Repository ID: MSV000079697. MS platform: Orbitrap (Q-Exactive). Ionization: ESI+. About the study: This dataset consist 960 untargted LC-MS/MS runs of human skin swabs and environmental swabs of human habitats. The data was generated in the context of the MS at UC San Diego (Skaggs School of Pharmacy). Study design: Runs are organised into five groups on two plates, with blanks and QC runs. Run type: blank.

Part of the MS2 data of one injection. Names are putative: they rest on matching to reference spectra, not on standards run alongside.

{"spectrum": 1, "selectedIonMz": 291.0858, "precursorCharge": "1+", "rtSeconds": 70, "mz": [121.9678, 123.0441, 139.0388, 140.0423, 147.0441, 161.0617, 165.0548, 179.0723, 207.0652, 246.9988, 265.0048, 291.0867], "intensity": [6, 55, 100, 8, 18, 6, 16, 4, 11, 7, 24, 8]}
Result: C15H14O6, seen as [M+H]+. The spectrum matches epicatechin, Oc1cc(O)c2c(c1)OC(c1ccc(O)c(O)c1)C(O)C2 (MSI level 2). The isomer 3`,4,4`,5,7-Pentahydroxyflavan (Oc1cc(O)c2c(c1)OC(c1ccc(O)c(O)c1)CC2O) fits about as well.
Assigned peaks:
- 123.0441: C7H7O2+ loss of C8H8O4
- 139.0388: C7H7O3+ loss of C8H8O3
- 147.0441: C9H7O2+ loss of C6H8O4
- 165.0548: C9H9O3+ loss of C6H6O3
- 207.0652: C11H11O4+ loss of C4H4O2
- 291.0867: precursor

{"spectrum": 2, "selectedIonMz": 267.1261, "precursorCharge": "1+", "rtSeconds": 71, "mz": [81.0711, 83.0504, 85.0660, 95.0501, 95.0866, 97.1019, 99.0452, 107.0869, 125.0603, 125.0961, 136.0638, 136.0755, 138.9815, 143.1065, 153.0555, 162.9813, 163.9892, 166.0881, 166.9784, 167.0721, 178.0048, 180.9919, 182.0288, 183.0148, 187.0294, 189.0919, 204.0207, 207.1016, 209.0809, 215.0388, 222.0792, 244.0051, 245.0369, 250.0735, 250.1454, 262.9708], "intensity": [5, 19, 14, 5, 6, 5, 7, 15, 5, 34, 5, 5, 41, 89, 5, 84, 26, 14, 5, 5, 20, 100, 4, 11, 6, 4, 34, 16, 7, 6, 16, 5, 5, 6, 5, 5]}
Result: Unknown.

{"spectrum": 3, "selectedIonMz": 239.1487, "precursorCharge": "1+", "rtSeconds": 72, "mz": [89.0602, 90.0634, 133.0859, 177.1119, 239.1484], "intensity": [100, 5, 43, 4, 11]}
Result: The ion is C10H23O6+. Likely class: Organooxygen compounds. May be an in-source fragment.
Assigned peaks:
- 89.0602: C4H9O2+ loss of C6H14O4
- 133.0859: C6H13O3+ loss of C4H10O3
- 177.1119: C8H17O4+ loss of C2H6O2
- 239.1484: precursor

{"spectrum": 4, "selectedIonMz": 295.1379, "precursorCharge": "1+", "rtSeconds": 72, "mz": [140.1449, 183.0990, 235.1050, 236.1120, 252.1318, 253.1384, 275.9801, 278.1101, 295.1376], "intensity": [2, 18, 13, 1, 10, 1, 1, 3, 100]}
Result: No annotation.

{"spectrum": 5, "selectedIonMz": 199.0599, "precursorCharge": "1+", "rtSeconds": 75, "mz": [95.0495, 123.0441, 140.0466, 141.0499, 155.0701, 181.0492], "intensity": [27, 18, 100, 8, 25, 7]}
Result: Level 3: C9H10O5 | [M+H]+ | Syringic acid or isomer | COc1cc(C(=O)O)cc(OC)c1O.
Assigned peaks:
- 95.0495: C6H7O+ loss of C3H4O4
- 123.0441: C7H7O2+ loss of C2H4O3
- 140.0466: C7H8O3+•
- 155.0701: C8H11O3+ loss of CO2
- 181.0492: C9H9O4+ loss of H2O

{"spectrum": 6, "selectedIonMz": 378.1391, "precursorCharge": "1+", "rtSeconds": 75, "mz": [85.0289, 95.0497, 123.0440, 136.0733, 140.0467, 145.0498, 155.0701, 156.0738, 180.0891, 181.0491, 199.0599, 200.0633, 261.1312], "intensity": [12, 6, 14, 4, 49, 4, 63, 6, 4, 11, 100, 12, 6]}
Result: Glucosyringic acid, COc1cc(C(=O)O)cc(OC)c1OC1OC(CO)C(O)C(O)C1O or a close isomer (C15H20O10, [M+NH4]+).
Structure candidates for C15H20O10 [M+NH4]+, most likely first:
- 0.40 Glucosyringic acid, COc1cc(C(=O)O)cc(OC)c1OC1OC(CO)C(O)C(O)C1O
- 0.12 Benzoic acid + 1O, 2MeO, O-Hex, COc1cc(C(=O)OC2OC(CO)C(O)C(O)C2O)cc(OC)c1O
- 0.48 other
Assigned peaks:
- 85.0289: C4H5O2+
- 95.0497: C6H7O+
- 123.0440: C7H7O2+
- 140.0467: C7H8O3+•
- 145.0498: C6H9O4+
- 155.0701: C8H11O3+
- 181.0491: C9H9O4+ loss of C6H15NO6
- 199.0599: C9H11O5+ loss of C6H13NO5

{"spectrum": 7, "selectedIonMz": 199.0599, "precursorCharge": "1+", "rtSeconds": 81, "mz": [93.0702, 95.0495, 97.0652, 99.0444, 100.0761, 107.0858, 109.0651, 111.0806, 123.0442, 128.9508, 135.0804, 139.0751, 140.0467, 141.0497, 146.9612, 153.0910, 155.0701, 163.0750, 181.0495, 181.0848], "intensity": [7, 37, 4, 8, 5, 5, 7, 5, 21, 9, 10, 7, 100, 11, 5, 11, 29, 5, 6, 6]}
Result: Level 3: C9H10O5 | [M+H]+ | Syringic acid or isomer | Oc1c(OC)cc(C(=O)O)cc1OC.
Assigned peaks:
- 95.0495: C6H7O+ loss of C3H4O4
- 97.0652: C6H9O+ loss of C3H2O4
- 123.0442: C7H7O2+ loss of C2H4O3
- 140.0467: C7H8O3+•
- 155.0701: C8H11O3+ loss of CO2
- 181.0495: C9H9O4+ loss of H2O

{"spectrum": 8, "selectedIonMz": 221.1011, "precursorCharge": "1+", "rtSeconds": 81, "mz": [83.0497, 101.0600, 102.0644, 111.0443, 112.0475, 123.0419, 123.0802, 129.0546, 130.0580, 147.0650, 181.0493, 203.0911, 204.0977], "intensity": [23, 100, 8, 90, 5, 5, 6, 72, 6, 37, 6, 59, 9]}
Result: Likely formula C9H16O6 ([M+H]+, ion C9H17O6+).
Structure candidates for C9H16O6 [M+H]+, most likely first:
- 0.16 6-(2,3-dihydroxypropoxy)-6-oxohexanoic acid, O=C(O)CCCCC(=O)OCC(O)CO
- 0.04 6-(1,3-dihydroxypropan-2-yloxy)-6-oxohexanoic acid, O=C(O)CCCCC(=O)OC(CO)CO
- 0.80 other
Assigned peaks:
- 83.0497: C5H7O+ loss of C4H10O5
- 101.0600: C5H9O2+ loss of C4H8O4
- 111.0443: C6H7O2+ loss of C3H10O4
- 129.0546: C6H9O3+ loss of C3H8O3
- 147.0650: C6H11O4+ loss of C3H6O2
- 203.0911: C9H15O5+ loss of H2O

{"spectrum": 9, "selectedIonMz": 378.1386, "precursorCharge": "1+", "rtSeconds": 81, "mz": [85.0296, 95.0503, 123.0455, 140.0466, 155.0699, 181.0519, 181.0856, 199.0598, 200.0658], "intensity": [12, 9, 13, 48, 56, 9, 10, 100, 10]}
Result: Glucosyringic acid, COc1cc(C(=O)O)cc(OC)c1OC1OC(CO)C(O)C(O)C1O or a close isomer (C15H20O10, [M+NH4]+). Likely class: Tannins.
Structure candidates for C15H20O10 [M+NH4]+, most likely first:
- 0.40 Glucosyringic acid, COc1cc(C(=O)O)cc(OC)c1OC1OC(CO)C(O)C(O)C1O
- 0.12 Benzoic acid + 1O, 2MeO, O-Hex, COc1cc(C(=O)OC2OC(CO)C(O)C(O)C2O)cc(OC)c1O
- 0.48 other
Assigned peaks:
- 140.0466: C7H8O3+•
- 155.0699: C8H11O3+
- 181.0856: C10H13O3+ loss of C5H11NO7
- 199.0598: C9H11O5+ loss of C6H13NO5

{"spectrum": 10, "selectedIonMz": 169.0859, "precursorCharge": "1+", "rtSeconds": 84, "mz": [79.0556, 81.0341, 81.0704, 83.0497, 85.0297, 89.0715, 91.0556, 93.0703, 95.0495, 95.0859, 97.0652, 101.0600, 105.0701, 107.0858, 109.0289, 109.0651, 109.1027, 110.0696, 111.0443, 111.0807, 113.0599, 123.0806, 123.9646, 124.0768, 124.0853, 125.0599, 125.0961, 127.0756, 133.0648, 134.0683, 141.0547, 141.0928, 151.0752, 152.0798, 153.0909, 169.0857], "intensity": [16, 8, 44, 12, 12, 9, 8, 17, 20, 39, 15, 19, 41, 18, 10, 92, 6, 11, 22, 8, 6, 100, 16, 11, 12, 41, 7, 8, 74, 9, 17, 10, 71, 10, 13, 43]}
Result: The ion is C9H13O3+.
Assigned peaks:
- 81.0341: C5H5O+ loss of C4H8O2
- 81.0704: C6H9+ loss of C3H4O3
- 83.0497: C5H7O+ loss of C4H6O2
- 93.0703: C7H9+ loss of C2H4O3
- 95.0495: C6H7O+ loss of C3H6O2
- 95.0859: C7H11+ loss of C2H2O3
- 97.0652: C6H9O+ loss of C3H4O2
- 101.0600: C5H9O2+ loss of C4H4O
- 105.0701: C8H9+ loss of CH2O2 + H2O
- 107.0858: C8H11+ loss of CH2O3
- 109.0289: C6H5O2+ loss of C3H8O
- 109.0651: C7H9O+ loss of C2H4O2
- 111.0443: C6H7O2+ loss of C3H6O
- 111.0807: C7H11O+ loss of C2H2O2
- 113.0599: C6H9O2+ loss of C3H4O
- 125.0599: C7H9O2+ loss of C2H4O
- 127.0756: C7H11O2+ loss of C2H2O
- 133.0648: C9H9O+ loss of 2 H2O
- 141.0547: C7H9O3+ loss of C2H4
- 151.0752: C9H11O2+ loss of H2O
- 169.0857: precursor

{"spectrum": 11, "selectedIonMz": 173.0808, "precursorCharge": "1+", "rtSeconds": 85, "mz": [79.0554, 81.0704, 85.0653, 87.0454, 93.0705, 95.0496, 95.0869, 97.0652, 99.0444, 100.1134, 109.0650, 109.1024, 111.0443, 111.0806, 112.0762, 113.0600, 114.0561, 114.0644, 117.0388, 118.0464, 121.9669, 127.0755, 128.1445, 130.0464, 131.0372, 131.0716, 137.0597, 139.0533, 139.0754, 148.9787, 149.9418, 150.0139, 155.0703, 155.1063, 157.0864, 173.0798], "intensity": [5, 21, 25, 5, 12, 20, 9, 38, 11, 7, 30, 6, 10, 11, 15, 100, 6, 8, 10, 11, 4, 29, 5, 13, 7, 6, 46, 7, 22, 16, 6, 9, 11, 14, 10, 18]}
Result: The ion is C8H13O4+.
Assigned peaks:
- 81.0704: C6H9+ loss of C2H4O4
- 85.0653: C5H9O+ loss of C3H4O3
- 93.0705: C7H9+ loss of CH4O4
- 95.0496: C6H7O+ loss of C2H6O3
- 97.0652: C6H9O+ loss of C2H4O3
- 99.0444: C5H7O2+ loss of C3H6O2
- 109.0650: C7H9O+ loss of CH2O2 + H2O
- 111.0443: C6H7O2+ loss of C2H6O2
- 111.0806: C7H11O+ loss of CH2O3
- 113.0600: C6H9O2+ loss of C2H4O2
- 127.0755: C7H11O2+ loss of CH2O2
- 137.0597: C8H9O2+ loss of 2 H2O
- 155.0703: C8H11O3+ loss of H2O
- 173.0798: precursor

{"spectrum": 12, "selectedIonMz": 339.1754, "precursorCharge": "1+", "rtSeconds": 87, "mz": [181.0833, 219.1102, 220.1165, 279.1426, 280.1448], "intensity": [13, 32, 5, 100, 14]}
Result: No confident match or formula.

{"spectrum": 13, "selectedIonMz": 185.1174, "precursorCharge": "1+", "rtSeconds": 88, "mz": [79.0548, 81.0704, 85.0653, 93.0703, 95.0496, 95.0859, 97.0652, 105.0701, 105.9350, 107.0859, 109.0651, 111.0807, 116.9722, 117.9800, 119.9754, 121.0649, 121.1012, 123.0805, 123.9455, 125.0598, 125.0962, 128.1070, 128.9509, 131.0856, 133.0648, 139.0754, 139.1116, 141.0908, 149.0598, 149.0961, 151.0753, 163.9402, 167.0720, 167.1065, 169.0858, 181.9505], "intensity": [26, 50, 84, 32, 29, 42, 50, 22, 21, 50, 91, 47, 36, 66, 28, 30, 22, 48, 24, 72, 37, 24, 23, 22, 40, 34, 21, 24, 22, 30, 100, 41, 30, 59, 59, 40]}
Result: The ion is C10H17O3+.
Assigned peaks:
- 79.0548: C6H7+ loss of C4H10O3
- 81.0704: C6H9+ loss of C4H8O3
- 85.0653: C5H9O+ loss of C5H8O2
- 93.0703: C7H9+ loss of C3H8O3
- 95.0496: C6H7O+ loss of C4H10O2
- 95.0859: C7H11+ loss of C3H6O3
- 97.0652: C6H9O+ loss of C4H8O2
- 105.0701: C8H9+ loss of C2H8O3
- 107.0859: C8H11+ loss of C2H6O3
- 109.0651: C7H9O+ loss of C3H8O2
- 111.0807: C7H11O+ loss of C3H6O2
- 121.0649: C8H9O+ loss of C2H8O2
- 125.0598: C7H9O2+ loss of C3H8O
- 131.0856: C10H11+ loss of 3 H2O
- 133.0648: C9H9O+ loss of CH8O2
- 139.0754: C8H11O2+ loss of C2H6O
- 139.1116: C9H15O+ loss of CH2O2
- 141.0908: C8H13O2+ loss of C2H4O
- 149.0961: C10H13O+ loss of 2 H2O
- 151.0753: C9H11O2+ loss of CH6O
- 167.1065: C10H15O2+ loss of H2O
- 169.0858: C9H13O3+ loss of CH4

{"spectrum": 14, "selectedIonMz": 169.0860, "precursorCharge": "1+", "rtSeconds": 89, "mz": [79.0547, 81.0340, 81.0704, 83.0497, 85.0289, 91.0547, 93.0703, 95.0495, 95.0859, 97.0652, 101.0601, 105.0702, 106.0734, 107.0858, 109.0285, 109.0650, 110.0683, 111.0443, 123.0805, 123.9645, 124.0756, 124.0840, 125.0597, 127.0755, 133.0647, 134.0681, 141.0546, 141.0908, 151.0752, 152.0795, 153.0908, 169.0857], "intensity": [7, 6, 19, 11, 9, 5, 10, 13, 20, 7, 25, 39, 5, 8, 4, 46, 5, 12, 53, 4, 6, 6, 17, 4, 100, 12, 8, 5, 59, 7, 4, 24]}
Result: The ion is C9H13O3+.
Assigned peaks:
- 79.0547: C6H7+ loss of C3H6O3
- 81.0340: C5H5O+ loss of C4H8O2
- 81.0704: C6H9+ loss of C3H4O3
- 83.0497: C5H7O+ loss of C4H6O2
- 85.0289: C4H5O2+ loss of C5H8O
- 91.0547: C7H7+ loss of C2H6O3
- 93.0703: C7H9+ loss of C2H4O3
- 95.0495: C6H7O+ loss of C3H6O2
- 95.0859: C7H11+ loss of C2H2O3
- 97.0652: C6H9O+ loss of C3H4O2
- 101.0601: C5H9O2+ loss of C4H4O
- 105.0702: C8H9+ loss of CH2O2 + H2O
- 107.0858: C8H11+ loss of CH2O3
- 109.0285: C6H5O2+ loss of C3H8O
- 109.0650: C7H9O+ loss of C2H4O2
- 111.0443: C6H7O2+ loss of C3H6O
- 125.0597: C7H9O2+ loss of C2H4O
- 127.0755: C7H11O2+ loss of C2H2O
- 133.0647: C9H9O+ loss of 2 H2O
- 141.0546: C7H9O3+ loss of C2H4
- 141.0908: C8H13O2+ loss of CO
- 151.0752: C9H11O2+ loss of H2O
- 169.0857: precursor

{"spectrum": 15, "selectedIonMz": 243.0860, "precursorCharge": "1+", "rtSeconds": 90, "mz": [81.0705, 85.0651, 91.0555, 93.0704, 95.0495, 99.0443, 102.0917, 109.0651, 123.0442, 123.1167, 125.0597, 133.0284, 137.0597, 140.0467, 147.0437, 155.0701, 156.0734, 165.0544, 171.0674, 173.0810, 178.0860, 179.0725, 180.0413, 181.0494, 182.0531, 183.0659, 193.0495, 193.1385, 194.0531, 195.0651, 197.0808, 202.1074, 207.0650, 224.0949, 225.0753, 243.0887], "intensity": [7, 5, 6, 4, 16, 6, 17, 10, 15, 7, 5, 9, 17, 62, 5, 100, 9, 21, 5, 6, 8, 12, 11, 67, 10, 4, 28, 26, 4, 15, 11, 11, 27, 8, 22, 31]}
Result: Likely formula C11H14O6 ([M+H]+, ion C11H15O6+).
Structure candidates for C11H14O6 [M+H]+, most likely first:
- 0.48 2,3-dihydroxy-1-(4-hydroxy-3,5-dimethoxyphenyl)propan-1-one, COc1cc(C(=O)C(O)CO)cc(OC)c1O
- 0.04 methyl 2-hydroxy-2-(4-hydroxy-3,5-dimethoxyphenyl)acetate, COC(=O)C(O)c1cc(OC)c(O)c(OC)c1
- 0.48 other
Assigned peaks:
- 81.0705: C6H9+ loss of C5H6O6
- 85.0651: C5H9O+ loss of C6H6O5
- 93.0704: C7H9+ loss of C4H6O6
- 95.0495: C6H7O+ loss of C5H8O5
- 99.0443: C5H7O2+ loss of C6H8O4
- 109.0651: C7H9O+ loss of C4H6O5
- 123.0442: C7H7O2+ loss of C4H8O4
- 125.0597: C7H9O2+ loss of C4H6O4
- 133.0284: C8H5O2+ loss of C3H10O4
- 137.0597: C8H9O2+ loss of C3H6O4
- 140.0467: C7H8O3+•
- 147.0437: C9H7O2+ loss of C2H8O4
- 155.0701: C8H11O3+ loss of C3H4O3
- 165.0544: C9H9O3+ loss of C2H6O3
- 173.0810: C8H13O4+ loss of C3H2O2
- 180.0413: C9H8O4+•
- 181.0494: C9H9O4+ loss of C2H6O2
- 183.0659: C9H11O4+ loss of C2H4O2
- 193.0495: C10H9O4+ loss of CH6O2
- 195.0651: C10H11O4+ loss of CH4O2
- 197.0808: C10H13O4+ loss of CH2O2
- 207.0650: C11H11O4+ loss of 2 H2O
- 225.0753: C11H13O5+ loss of H2O
- 243.0887: precursor

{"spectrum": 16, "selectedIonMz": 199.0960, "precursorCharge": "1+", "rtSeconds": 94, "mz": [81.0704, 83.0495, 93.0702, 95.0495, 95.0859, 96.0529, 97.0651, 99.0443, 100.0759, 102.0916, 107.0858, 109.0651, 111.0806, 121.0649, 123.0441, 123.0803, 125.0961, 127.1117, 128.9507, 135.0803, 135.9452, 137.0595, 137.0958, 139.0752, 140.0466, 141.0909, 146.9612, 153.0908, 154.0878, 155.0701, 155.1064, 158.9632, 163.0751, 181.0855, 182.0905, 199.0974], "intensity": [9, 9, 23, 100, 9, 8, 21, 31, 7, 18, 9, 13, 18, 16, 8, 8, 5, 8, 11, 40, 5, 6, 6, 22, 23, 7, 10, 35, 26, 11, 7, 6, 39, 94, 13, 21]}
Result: Likely formula C10H14O4 ([M+H]+, ion C10H15O4+).
Assigned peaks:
- 81.0704: C6H9+ loss of C4H6O4
- 83.0495: C5H7O+ loss of C5H8O3
- 93.0702: C7H9+ loss of C3H6O4
- 95.0495: C6H7O+ loss of C4H8O3
- 95.0859: C7H11+ loss of C3H4O4
- 97.0651: C6H9O+ loss of C4H6O3
- 99.0443: C5H7O2+ loss of C5H8O2
- 107.0858: C8H11+ loss of C2H4O4
- 109.0651: C7H9O+ loss of C3H6O3
- 111.0806: C7H11O+ loss of C3H4O3
- 121.0649: C8H9O+ loss of C2H6O3
- 123.0441: C7H7O2+ loss of C3H8O2
- 127.1117: C8H15O+ loss of C2O3
- 137.0595: C8H9O2+ loss of C2H6O2
- 137.0958: C9H13O+ loss of CH2O3
- 139.0752: C8H11O2+ loss of C2H4O2
- 140.0466: C7H8O3+•
- 141.0909: C8H13O2+ loss of C2H2O2
- 153.0908: C9H13O2+ loss of CH2O2
- 155.0701: C8H11O3+ loss of C2H4O
- 155.1064: C9H15O2+ loss of CO2
- 163.0751: C10H11O2+ loss of 2 H2O
- 181.0855: C10H13O3+ loss of H2O
- 199.0974: precursor

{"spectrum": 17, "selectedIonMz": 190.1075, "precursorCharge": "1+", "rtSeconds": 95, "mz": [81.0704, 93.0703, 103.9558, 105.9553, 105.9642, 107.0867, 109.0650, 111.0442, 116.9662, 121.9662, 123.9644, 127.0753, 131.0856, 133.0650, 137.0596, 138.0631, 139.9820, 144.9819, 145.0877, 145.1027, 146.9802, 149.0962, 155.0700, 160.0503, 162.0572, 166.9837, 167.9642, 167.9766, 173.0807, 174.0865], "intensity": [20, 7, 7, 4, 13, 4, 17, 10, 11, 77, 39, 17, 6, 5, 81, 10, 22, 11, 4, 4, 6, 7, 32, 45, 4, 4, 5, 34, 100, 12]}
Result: Likely formula C8H12O4 ([M+NH4]+, ion C8H16NO4+).
Assigned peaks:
- 81.0704: C6H9+ loss of C2H7NO4
- 93.0703: C7H9+ loss of CH7NO4
- 109.0650: C7H9O+ loss of CH7NO3
- 111.0442: C6H7O2+ loss of C2H9NO2
- 127.0753: C7H11O2+ loss of CH5NO2
- 137.0596: C8H9O2+ loss of 2 H2O + NH3
- 155.0700: C8H11O3+ loss of H2O + NH3
- 173.0807: C8H13O4+ loss of NH3

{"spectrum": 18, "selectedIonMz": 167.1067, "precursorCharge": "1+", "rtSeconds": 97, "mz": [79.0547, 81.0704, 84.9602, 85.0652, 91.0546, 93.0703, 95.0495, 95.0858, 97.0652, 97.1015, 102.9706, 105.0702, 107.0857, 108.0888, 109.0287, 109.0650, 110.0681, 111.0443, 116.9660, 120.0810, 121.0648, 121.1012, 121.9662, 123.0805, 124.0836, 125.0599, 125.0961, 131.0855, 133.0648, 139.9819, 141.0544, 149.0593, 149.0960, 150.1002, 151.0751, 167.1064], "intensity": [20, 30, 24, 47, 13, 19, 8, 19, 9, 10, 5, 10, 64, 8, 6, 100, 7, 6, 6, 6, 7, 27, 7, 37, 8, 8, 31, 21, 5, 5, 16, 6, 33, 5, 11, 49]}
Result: The ion is C10H15O2+.
Assigned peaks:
- 79.0547: C6H7+ loss of C4H8O2
- 81.0704: C6H9+ loss of C4H6O2
- 85.0652: C5H9O+ loss of C5H6O
- 91.0546: C7H7+ loss of C3H8O2
- 93.0703: C7H9+ loss of C3H6O2
- 95.0495: C6H7O+ loss of C4H8O
- 95.0858: C7H11+ loss of C3H4O2
- 97.0652: C6H9O+ loss of C4H6O
- 97.1015: C7H13+ loss of C3H2O2
- 105.0702: C8H9+ loss of C2H6O2
- 107.0857: C8H11+ loss of C2H4O2
- 109.0287: C6H5O2+ loss of C4H10
- 109.0650: C7H9O+ loss of C3H6O
- 111.0443: C6H7O2+ loss of C4H8
- 121.0648: C8H9O+ loss of C2H6O
- 125.0599: C7H9O2+ loss of C3H6
- 131.0855: C10H11+ loss of 2 H2O
- 133.0648: C9H9O+ loss of CH6O
- 149.0960: C10H13O+ loss of H2O
- 151.0751: C9H11O2+ loss of CH4
- 167.1064: precursor
